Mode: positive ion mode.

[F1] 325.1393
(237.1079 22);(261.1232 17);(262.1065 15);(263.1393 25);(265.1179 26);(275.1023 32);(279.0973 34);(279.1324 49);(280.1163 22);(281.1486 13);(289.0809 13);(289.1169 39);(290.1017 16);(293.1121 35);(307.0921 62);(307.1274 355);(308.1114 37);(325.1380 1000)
C15H21N2O6+; most likely C15H20N2O6 as [M+H]+. No structure assigned. Confidence 0.80. Observed at 2.0 min.
Annotated peaks: 237.1079 C8H17N2O6+ (C7H4 lost) | 261.1232 C14H17N2O3+ (CH2O2 + H2O lost) | 262.1065 C14H16NO4+ (CH5NO2 lost) | 265.1179 C13H17N2O4+ (C2H4O2 lost) | 275.1023 C14H15N2O4+ (CH6O2 lost) | 279.0973 C13H15N2O5+ (C2H6O lost) | 279.1324 C14H19N2O4+ (CH2O2 lost) | 280.1163 C14H18NO5+ (CH3NO lost) | 289.1169 C15H17N2O4+ (2 H2O lost) | 290.1017 C15H16NO5+ (H2O + NH3 lost) | 293.1121 C14H17N2O5+ (CH4O lost) | 307.1274 C15H19N2O5+ (H2O lost) | 308.1114 C15H18NO6+ (NH3 lost) | 325.1380 precursor

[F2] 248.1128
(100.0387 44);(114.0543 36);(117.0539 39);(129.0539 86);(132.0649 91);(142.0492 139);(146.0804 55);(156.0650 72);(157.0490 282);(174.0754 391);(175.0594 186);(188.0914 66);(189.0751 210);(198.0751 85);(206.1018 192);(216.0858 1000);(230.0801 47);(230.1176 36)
C10H18NO6+; most likely C10H17NO6 as [M+H]+. No structure assigned. Class: Carboxylic acids and derivatives. Confidence 0.85. Observed at 1.6 min.
Annotated peaks: 100.0387 C4H6NO2+ (C6H12O4 lost) | 129.0539 C6H9O3+ (C4H9NO3 lost) | 132.0649 C5H10NO3+ (C5H8O3 lost) | 142.0492 C6H8NO3+ (C4H10O3 lost) | 146.0804 C6H12NO3+ (C4H6O3 lost) | 156.0650 C7H10NO3+ (C3H8O3 lost) | 157.0490 C7H9O4+ (C3H9NO2 lost) | 174.0754 C7H12NO4+ (C3H6O2 lost) | 175.0594 C7H11O5+ (C3H7NO lost) | 188.0914 C8H14NO4+ (C2H4O2 lost) | 189.0751 C8H13O5+ (C2H5NO lost) | 198.0751 C9H12NO4+ (CH6O2 lost) | 206.1018 C8H16NO5+ (C2H2O lost) | 216.0858 C9H14NO5+ (CH4O lost)

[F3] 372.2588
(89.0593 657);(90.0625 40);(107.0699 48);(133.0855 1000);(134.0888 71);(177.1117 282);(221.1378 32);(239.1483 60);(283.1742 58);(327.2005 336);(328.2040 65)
C16H38NO8+; most likely C16H34O8 as [M+NH4]+. No structure assigned. Class: Organooxygen compounds. Confidence 0.98. Observed at 2.9 min.
Ranked candidates for C16H34O8 [M+NH4]+: CCOCCOCCOCCOCCOCCOCCOCCO 30% | none of these 70%
Annotated peaks: 89.0593 C4H9O2+ | 107.0699 C4H11O3+ | 133.0855 C6H13O3+ | 177.1117 C8H17O4+ (C8H21NO4 lost) | 239.1483 C10H23O6+ (C6H15NO2 lost) | 283.1742 C12H27O7+ (C4H11NO lost) | 327.2005 C14H31O8+ (C2H7N lost)

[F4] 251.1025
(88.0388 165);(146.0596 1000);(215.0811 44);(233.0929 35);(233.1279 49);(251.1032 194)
C12H15N2O4+; most likely C12H14N2O4 as [M+H]+. No structure assigned. Confidence 0.80. Observed at 2.0 min.
Ranked candidates for C12H14N2O4 [M+H]+: COC(=O)C(N)CC1(O)C(=O)Nc2ccccc21 (in silico) 10% | none of these 90%
Annotated peaks: 88.0388 C3H6NO2+ (C9H9NO2 lost) | 146.0596 C9H8NO+ (C3H7NO3 lost) | 215.0811 C12H11N2O2+ (2 H2O lost) | 251.1032 precursor

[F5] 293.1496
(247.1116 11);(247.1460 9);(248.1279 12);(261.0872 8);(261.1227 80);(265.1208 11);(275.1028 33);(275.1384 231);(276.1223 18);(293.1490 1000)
The ion is C15H21N2O4+. Confidence 0.99. Observed at 2.9 min.
Annotated peaks: 248.1279 C14H18NO3+ (CH3NO lost) | 261.1227 C14H17N2O3+ (CH4O lost) | 275.1384 C15H19N2O3+ (H2O lost) | 276.1223 C15H18NO4+ (NH3 lost) | 293.1490 precursor

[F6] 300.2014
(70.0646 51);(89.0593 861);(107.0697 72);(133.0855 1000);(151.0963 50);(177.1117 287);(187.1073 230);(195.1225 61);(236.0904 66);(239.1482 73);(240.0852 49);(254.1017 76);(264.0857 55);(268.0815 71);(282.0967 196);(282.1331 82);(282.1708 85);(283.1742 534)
Hexaethylene glycol, OCCOCCOCCOCCOCCOCCO; C12H26O7, [M+NH4]+. No standard was run. Class: Organooxygen compounds. Confidence 0.91. Observed at 2.6 min.
Ranked candidates for C12H26O7 [M+NH4]+: Hexaethylene glycol, OCCOCCOCCOCCOCCOCCO 91% | none of these 9%
Annotated peaks: 89.0593 C4H9O2+ | 107.0697 C4H11O3+ (C8H19NO4 lost) | 133.0855 C6H13O3+ (C6H17NO4 lost) | 151.0963 C6H15O4+ (C6H15NO3 lost) | 195.1225 C8H19O5+ (C4H11NO2 lost) | 239.1482 C10H23O6+ (C2H7NO lost) | 283.1742 C12H27O7+ (NH3 lost)

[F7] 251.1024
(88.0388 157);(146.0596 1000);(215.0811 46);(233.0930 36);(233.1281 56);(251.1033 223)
C12H15N2O4+; most likely C12H14N2O4 as [M+H]+. No structure assigned. Confidence 0.80. Observed at 1.9 min.
Ranked candidates for C12H14N2O4 [M+H]+: COC(=O)C(N)CC1(O)C(=O)Nc2ccccc21 (in silico) 10% | none of these 90%
Annotated peaks: 88.0388 C3H6NO2+ (C9H9NO2 lost) | 146.0596 C9H8NO+ (C3H7NO3 lost) | 215.0811 C12H11N2O2+ (2 H2O lost) | 251.1033 precursor

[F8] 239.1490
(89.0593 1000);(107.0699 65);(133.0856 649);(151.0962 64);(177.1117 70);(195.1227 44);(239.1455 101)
The ion is C10H23O6+. Class: Organooxygen compounds. May be an in-source fragment. Confidence 1.00. Observed at 2.1 min.
Annotated peaks: 89.0593 C4H9O2+ (C6H14O4 lost) | 107.0699 C4H11O3+ (C6H12O3 lost) | 133.0856 C6H13O3+ (C4H10O3 lost) | 151.0962 C6H15O4+ (C4H8O2 lost) | 177.1117 C8H17O4+ (C2H6O2 lost) | 195.1227 C8H19O5+ (C2H4O lost) | 239.1455 precursor

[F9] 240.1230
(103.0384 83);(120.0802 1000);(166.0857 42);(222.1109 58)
The ion is C12H18NO4+. Confidence 0.99. Observed at 1.8 min.
Annotated peaks: 103.0384 C4H7O3+ (C8H11NO lost) | 120.0802 C8H10N+ (C4H8O4 lost) | 166.0857 C9H12NO2+ (C3H6O2 lost) | 222.1109 C12H16NO3+ (H2O lost)

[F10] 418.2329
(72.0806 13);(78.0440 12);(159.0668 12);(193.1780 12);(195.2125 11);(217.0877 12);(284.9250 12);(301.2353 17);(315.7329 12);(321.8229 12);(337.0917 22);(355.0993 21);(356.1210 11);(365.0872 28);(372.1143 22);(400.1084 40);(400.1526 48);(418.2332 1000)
Unknown. Observed at 1.7 min.

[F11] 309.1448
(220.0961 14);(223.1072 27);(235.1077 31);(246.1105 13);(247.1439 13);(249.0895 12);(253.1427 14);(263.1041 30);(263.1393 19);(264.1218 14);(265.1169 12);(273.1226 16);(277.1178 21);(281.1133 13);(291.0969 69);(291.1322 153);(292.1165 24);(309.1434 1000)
The ion is C15H21N2O5+. Confidence 1.00. Observed at 2.1 min.
Annotated peaks: 220.0961 C12H14NO3+ (C3H7NO2 lost) | 223.1072 C11H15N2O3+ (C4H6O2 lost) | 235.1077 C12H15N2O3+ (C3H6O2 lost) | 247.1439 C14H19N2O2+ (CH2O3 lost) | 253.1427 C14H21O4+ (CN2O lost) | 264.1218 C14H18NO4+ (CH3NO lost) | 265.1169 C13H17N2O4+ (C2H4O lost) | 273.1226 C15H17N2O3+ (2 H2O lost) | 277.1178 C14H17N2O4+ (CH4O lost) | 291.1322 C15H19N2O4+ (H2O lost) | 292.1165 C15H18NO5+ (NH3 lost) | 309.1434 precursor

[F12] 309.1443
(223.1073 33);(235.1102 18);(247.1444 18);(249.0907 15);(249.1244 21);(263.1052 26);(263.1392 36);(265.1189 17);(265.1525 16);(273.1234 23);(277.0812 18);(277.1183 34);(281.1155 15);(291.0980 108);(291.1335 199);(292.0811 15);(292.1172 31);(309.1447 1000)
The ion is C15H21N2O5+. Confidence 1.00. Observed at 2.3 min.
Annotated peaks: 223.1073 C11H15N2O3+ (C4H6O2 lost) | 291.1335 C15H19N2O4+ (H2O lost) | 292.1172 C15H18NO5+ (NH3 lost) | 309.1447 precursor

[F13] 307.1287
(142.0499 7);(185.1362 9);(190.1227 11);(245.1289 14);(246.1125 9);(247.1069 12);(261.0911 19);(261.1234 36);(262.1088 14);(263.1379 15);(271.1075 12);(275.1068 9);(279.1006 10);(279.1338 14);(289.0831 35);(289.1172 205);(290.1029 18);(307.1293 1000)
The ion is C15H19N2O5+. Confidence 0.99. Observed at 1.7 min.
Annotated peaks: 190.1227 C12H16NO+ (C3H3NO4 lost) | 246.1125 C14H16NO3+ (CH3NO2 lost) | 247.1069 C13H15N2O3+ (C2H4O2 lost) | 263.1379 C14H19N2O3+ (CO2 lost) | 271.1075 C15H15N2O3+ (2 H2O lost) | 279.1338 C14H19N2O4+ (CO lost) | 289.1172 C15H17N2O4+ (H2O lost) | 307.1293 precursor

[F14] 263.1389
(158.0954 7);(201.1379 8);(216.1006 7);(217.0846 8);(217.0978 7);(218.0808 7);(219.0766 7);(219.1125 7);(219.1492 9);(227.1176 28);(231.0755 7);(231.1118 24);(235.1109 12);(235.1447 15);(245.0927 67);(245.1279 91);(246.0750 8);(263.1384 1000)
The ion is C14H19N2O3+. Confidence 0.96. Observed at 2.3 min.
Annotated peaks: 158.0954 C11H12N+ (C3H7NO3 lost) | 201.1379 C13H17N2+ (CH2O3 lost) | 216.1006 C13H14NO2+ (CH5NO lost) | 217.0846 C13H13O3+ (CH6N2 lost) | 218.0808 C12H12NO3+ (C2H7N lost) | 219.1125 C12H15N2O2+ (C2H4O lost) | 219.1492 C13H19N2O+ (CO2 lost) | 227.1176 C14H15N2O+ (2 H2O lost) | 231.1118 C13H15N2O2+ (CH4O lost) | 245.1279 C14H17N2O2+ (H2O lost) | 263.1384 precursor

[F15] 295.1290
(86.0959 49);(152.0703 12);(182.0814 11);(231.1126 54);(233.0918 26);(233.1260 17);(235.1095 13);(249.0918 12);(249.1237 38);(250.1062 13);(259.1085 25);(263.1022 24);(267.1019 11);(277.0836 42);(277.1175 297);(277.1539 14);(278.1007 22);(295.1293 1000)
The ion is C14H19N2O5+. Confidence 1.00. Observed at 2.1 min.
Annotated peaks: 86.0959 C5H12N+ | 231.1126 C13H15N2O2+ (CH2O2 + H2O lost) | 233.0918 C12H13N2O3+ (C2H6O2 lost) | 250.1062 C13H16NO4+ (CH3NO lost) | 263.1022 C13H15N2O4+ (CH4O lost) | 277.1175 C14H17N2O4+ (H2O lost) | 278.1007 C14H16NO5+ (NH3 lost) | 295.1293 precursor

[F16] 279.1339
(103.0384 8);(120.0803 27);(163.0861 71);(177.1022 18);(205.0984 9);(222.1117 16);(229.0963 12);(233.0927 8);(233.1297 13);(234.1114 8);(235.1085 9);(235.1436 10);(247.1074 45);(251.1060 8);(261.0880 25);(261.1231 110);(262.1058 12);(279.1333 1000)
The ion is C14H19N2O4+. Confidence 0.99. Observed at 2.3 min.
Annotated peaks: 103.0384 C4H7O3+ (C10H12N2O lost) | 120.0803 C8H10N+ (C6H9NO4 lost) | 163.0861 C9H11N2O+ (C5H8O3 lost) | 177.1022 C10H13N2O+ (C4H6O3 lost) | 222.1117 C12H16NO3+ (C2H3NO lost) | 229.0963 C13H13N2O2+ (CH6O2 lost) | 234.1114 C13H16NO3+ (CH3NO lost) | 235.1436 C13H19N2O2+ (CO2 lost) | 247.1074 C13H15N2O3+ (CH4O lost) | 261.1231 C14H17N2O3+ (H2O lost) | 262.1058 C14H16NO4+ (NH3 lost) | 279.1333 precursor

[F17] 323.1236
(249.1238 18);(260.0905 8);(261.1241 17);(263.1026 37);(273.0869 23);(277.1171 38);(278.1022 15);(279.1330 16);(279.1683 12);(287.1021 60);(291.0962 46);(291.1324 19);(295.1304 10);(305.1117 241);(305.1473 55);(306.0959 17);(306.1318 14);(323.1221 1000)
The ion is C15H19N2O6+. Confidence 0.99. Observed at 2.3 min.
Annotated peaks: 277.1171 C14H17N2O4+ (CH2O2 lost) | 279.1330 C14H19N2O4+ (CO2 lost) | 287.1021 C15H15N2O4+ (2 H2O lost) | 291.0962 C14H15N2O5+ (CH4O lost) | 305.1117 C15H17N2O5+ (H2O lost) | 306.0959 C15H16NO6+ (NH3 lost) | 323.1221 precursor

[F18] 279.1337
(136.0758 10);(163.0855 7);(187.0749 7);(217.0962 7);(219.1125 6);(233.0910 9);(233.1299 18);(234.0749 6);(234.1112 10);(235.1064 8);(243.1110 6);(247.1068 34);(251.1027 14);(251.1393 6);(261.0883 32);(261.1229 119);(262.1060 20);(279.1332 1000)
The ion is C14H19N2O4+. Confidence 0.99. Observed at 2.0 min.
Annotated peaks: 136.0758 C8H10NO+ (C6H9NO3 lost) | 163.0855 C9H11N2O+ (C5H8O3 lost) | 187.0749 C12H11O2+ (C2H8N2O2 lost) | 217.0962 C12H13N2O2+ (C2H6O2 lost) | 219.1125 C12H15N2O2+ (C2H4O2 lost) | 233.0910 C12H13N2O3+ (C2H6O lost) | 234.0749 C12H12NO4+ (C2H7N lost) | 234.1112 C13H16NO3+ (CH3NO lost) | 235.1064 C12H15N2O3+ (C2H4O lost) | 243.1110 C14H15N2O2+ (2 H2O lost) | 247.1068 C13H15N2O3+ (CH4O lost) | 261.1229 C14H17N2O3+ (H2O lost) | 262.1060 C14H16NO4+ (NH3 lost) | 279.1332 precursor

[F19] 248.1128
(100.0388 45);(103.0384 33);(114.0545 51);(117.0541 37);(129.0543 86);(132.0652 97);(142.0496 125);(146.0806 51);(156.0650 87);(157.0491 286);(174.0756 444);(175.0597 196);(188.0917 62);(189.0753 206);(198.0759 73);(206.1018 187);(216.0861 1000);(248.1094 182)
C10H18NO6+; most likely C10H17NO6 as [M+H]+. No structure assigned. Class: Carboxylic acids and derivatives. Confidence 0.85. Observed at 1.8 min.
Annotated peaks: 100.0388 C4H6NO2+ (C6H12O4 lost) | 114.0545 C5H8NO2+ (C5H10O4 lost) | 129.0543 C6H9O3+ (C4H9NO3 lost) | 132.0652 C5H10NO3+ (C5H8O3 lost) | 142.0496 C6H8NO3+ (C4H10O3 lost) | 146.0806 C6H12NO3+ (C4H6O3 lost) | 156.0650 C7H10NO3+ (C3H8O3 lost) | 157.0491 C7H9O4+ (C3H9NO2 lost) | 174.0756 C7H12NO4+ (C3H6O2 lost) | 175.0597 C7H11O5+ (C3H7NO lost) | 188.0917 C8H14NO4+ (C2H4O2 lost) | 189.0753 C8H13O5+ (C2H5NO lost) | 198.0759 C9H12NO4+ (CH6O2 lost) | 206.1018 C8H16NO5+ (C2H2O lost) | 216.0861 C9H14NO5+ (CH4O lost) | 248.1094 precursor

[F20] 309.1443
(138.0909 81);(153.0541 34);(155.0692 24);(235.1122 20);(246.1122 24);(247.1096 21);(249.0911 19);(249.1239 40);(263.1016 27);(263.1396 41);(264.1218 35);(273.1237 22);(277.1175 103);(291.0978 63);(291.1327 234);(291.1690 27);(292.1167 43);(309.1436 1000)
The ion is C15H21N2O5+. Confidence 1.00. Observed at 2.9 min.
Annotated peaks: 138.0909 C8H12NO+ (C7H9NO4 lost) | 153.0541 C8H9O3+ (C7H12N2O2 lost) | 155.0692 C8H11O3+ (C7H10N2O2 lost) | 246.1122 C14H16NO3+ (CH5NO2 lost) | 263.1016 C13H15N2O4+ (C2H6O lost) | 264.1218 C14H18NO4+ (CH3NO lost) | 277.1175 C14H17N2O4+ (CH4O lost) | 291.1327 C15H19N2O4+ (H2O lost) | 292.1167 C15H18NO5+ (NH3 lost) | 309.1436 precursor

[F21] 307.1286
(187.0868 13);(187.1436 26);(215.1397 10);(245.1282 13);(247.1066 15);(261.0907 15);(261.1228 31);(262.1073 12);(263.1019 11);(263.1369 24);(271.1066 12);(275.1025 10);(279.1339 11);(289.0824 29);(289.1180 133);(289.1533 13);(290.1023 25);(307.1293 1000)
The ion is C15H19N2O5+. Confidence 0.99. Observed at 1.9 min.
Annotated peaks: 187.0868 C11H11N2O+ (C4H8O4 lost) | 245.1282 C14H17N2O2+ (CH2O3 lost) | 247.1066 C13H15N2O3+ (C2H4O2 lost) | 261.1228 C14H17N2O3+ (CH2O2 lost) | 262.1073 C14H16NO4+ (CH3NO lost) | 263.1019 C13H15N2O4+ (C2H4O lost) | 271.1066 C15H15N2O3+ (2 H2O lost) | 275.1025 C14H15N2O4+ (CH4O lost) | 289.1180 C15H17N2O4+ (H2O lost) | 307.1293 precursor

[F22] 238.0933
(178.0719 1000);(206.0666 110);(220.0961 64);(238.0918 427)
Tentative composition C9H12N5O3+. Confidence 0.67. Observed at 1.9 min.
Ranked candidates for C9H11N5O3 [M+H]+: COC(=O)C(C)Nc1nc2nc[nH]c2c(=O)[nH]1 (in silico) 14% | none of these 86%
Annotated peaks: 178.0719 C7H8N5O+ (C2H4O2 lost) | 206.0666 C8H8N5O2+ (CH4O lost) | 238.0918 precursor

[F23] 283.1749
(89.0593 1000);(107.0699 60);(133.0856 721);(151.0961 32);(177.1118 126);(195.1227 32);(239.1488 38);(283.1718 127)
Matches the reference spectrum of Hexaethylene glycol. Formula C12H26O7, ion [M+H]+, structure C(O)COCCOCCOCCOCCOCCO. Compound class: Organic oxygen compounds / Organooxygen compounds. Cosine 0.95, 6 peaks. Observed at 2.6 min.
Annotated peaks: 89.0593 C4H9O2+ (C8H18O5 lost) | 133.0856 C6H13O3+ (C6H14O4 lost) | 151.0961 C6H15O4+ (C6H12O3 lost) | 177.1118 C8H17O4+ (C4H10O3 lost) | 195.1227 C8H19O5+ (C4H8O2 lost) | 239.1488 C10H23O6+ (C2H4O lost) | 283.1718 precursor

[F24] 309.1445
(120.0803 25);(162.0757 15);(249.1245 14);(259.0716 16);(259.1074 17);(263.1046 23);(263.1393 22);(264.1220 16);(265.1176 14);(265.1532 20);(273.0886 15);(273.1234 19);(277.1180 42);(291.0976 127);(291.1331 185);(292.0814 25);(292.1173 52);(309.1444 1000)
The ion is C15H21N2O5+. Confidence 1.00. Observed at 2.5 min.
Annotated peaks: 120.0803 C8H10N+ (C7H11NO5 lost) | 162.0757 C6H12NO4+ (C9H9NO lost) | 259.1074 C14H15N2O3+ (CH6O2 lost) | 264.1220 C14H18NO4+ (CH3NO lost) | 265.1176 C13H17N2O4+ (C2H4O lost) | 265.1532 C14H21N2O3+ (CO2 lost) | 277.1180 C14H17N2O4+ (CH4O lost) | 291.1331 C15H19N2O4+ (H2O lost) | 292.1173 C15H18NO5+ (NH3 lost) | 309.1444 precursor

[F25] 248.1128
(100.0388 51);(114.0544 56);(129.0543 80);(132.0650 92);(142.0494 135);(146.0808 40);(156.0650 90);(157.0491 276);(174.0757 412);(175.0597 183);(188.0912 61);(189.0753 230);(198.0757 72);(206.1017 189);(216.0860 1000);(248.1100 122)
C10H18NO6+; most likely C10H17NO6 as [M+H]+. No structure assigned. Class: Carboxylic acids and derivatives. Confidence 0.85. Observed at 1.6 min.
Annotated peaks: 100.0388 C4H6NO2+ (C6H12O4 lost) | 114.0544 C5H8NO2+ (C5H10O4 lost) | 129.0543 C6H9O3+ (C4H9NO3 lost) | 132.0650 C5H10NO3+ (C5H8O3 lost) | 142.0494 C6H8NO3+ (C4H10O3 lost) | 146.0808 C6H12NO3+ (C4H6O3 lost) | 156.0650 C7H10NO3+ (C3H8O3 lost) | 157.0491 C7H9O4+ (C3H9NO2 lost) | 174.0757 C7H12NO4+ (C3H6O2 lost) | 175.0597 C7H11O5+ (C3H7NO lost) | 188.0912 C8H14NO4+ (C2H4O2 lost) | 189.0753 C8H13O5+ (C2H5NO lost) | 198.0757 C9H12NO4+ (CH6O2 lost) | 206.1017 C8H16NO5+ (C2H2O lost) | 216.0860 C9H14NO5+ (CH4O lost) | 248.1100 precursor

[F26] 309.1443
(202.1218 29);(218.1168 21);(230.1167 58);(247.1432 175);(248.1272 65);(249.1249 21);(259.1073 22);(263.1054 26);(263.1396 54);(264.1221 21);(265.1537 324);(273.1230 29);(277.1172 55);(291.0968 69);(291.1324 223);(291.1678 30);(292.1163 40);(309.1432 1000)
The ion is C15H21N2O5+. Confidence 1.00. Observed at 2.7 min.
Annotated peaks: 202.1218 C13H16NO+ (C2H5NO4 lost) | 218.1168 C13H16NO2+ (C2H5NO3 lost) | 230.1167 C14H16NO2+ (CH5NO3 lost) | 247.1432 C14H19N2O2+ (CH2O3 lost) | 248.1272 C14H18NO3+ (CH3NO2 lost) | 259.1073 C14H15N2O3+ (CH6O2 lost) | 264.1221 C14H18NO4+ (CH3NO lost) | 265.1537 C14H21N2O3+ (CO2 lost) | 273.1230 C15H17N2O3+ (2 H2O lost) | 277.1172 C14H17N2O4+ (CH4O lost) | 291.1324 C15H19N2O4+ (H2O lost) | 292.1163 C15H18NO5+ (NH3 lost) | 309.1432 precursor

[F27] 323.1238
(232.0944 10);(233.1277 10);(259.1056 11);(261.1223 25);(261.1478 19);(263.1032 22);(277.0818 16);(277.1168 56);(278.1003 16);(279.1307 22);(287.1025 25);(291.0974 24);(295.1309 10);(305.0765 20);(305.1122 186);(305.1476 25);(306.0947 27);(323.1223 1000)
The ion is C15H19N2O6+. Confidence 0.99. Observed at 1.5 min.
Annotated peaks: 233.1277 C13H17N2O2+ (C2H2O4 lost) | 261.1223 C14H17N2O3+ (CH2O3 lost) | 277.1168 C14H17N2O4+ (CH2O2 lost) | 278.1003 C14H16NO5+ (CH3NO lost) | 305.1122 C15H17N2O5+ (H2O lost) | 323.1223 precursor

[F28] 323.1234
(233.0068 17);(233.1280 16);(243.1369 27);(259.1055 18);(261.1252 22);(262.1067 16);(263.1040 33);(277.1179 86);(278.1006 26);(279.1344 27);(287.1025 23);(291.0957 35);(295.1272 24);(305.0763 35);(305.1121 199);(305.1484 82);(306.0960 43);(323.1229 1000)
The ion is C15H19N2O6+. Confidence 1.00. Observed at 1.9 min.
Annotated peaks: 233.1280 C13H17N2O2+ (C2H2O4 lost) | 262.1067 C14H16NO4+ (CH3NO2 lost) | 277.1179 C14H17N2O4+ (CH2O2 lost) | 278.1006 C14H16NO5+ (CH3NO lost) | 291.0957 C14H15N2O5+ (CH4O lost) | 295.1272 C14H19N2O5+ (CO lost) | 305.1121 C15H17N2O5+ (H2O lost) | 306.0960 C15H16NO6+ (NH3 lost) | 323.1229 precursor

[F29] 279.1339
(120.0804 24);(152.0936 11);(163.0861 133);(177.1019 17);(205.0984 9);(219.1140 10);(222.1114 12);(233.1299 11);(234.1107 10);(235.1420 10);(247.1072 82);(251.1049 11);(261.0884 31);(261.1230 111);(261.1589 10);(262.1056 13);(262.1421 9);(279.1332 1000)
The ion is C14H19N2O4+. Confidence 0.99. Observed at 2.3 min.
Annotated peaks: 120.0804 C8H10N+ (C6H9NO4 lost) | 163.0861 C9H11N2O+ (C5H8O3 lost) | 177.1019 C10H13N2O+ (C4H6O3 lost) | 222.1114 C12H16NO3+ (C2H3NO lost) | 234.1107 C13H16NO3+ (CH3NO lost) | 247.1072 C13H15N2O3+ (CH4O lost) | 261.1230 C14H17N2O3+ (H2O lost) | 262.1056 C14H16NO4+ (NH3 lost) | 279.1332 precursor

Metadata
Source given for the study: environmental samples
MS platform: LTQ Orbitrap Elite
Latitude and longitude as deposited: 32.87 N, 117.26 W
Setting: pier ocean water
Material: seawater or river water
Method: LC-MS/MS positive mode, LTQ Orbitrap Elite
Extract: PPL solid-phase extraction
Study: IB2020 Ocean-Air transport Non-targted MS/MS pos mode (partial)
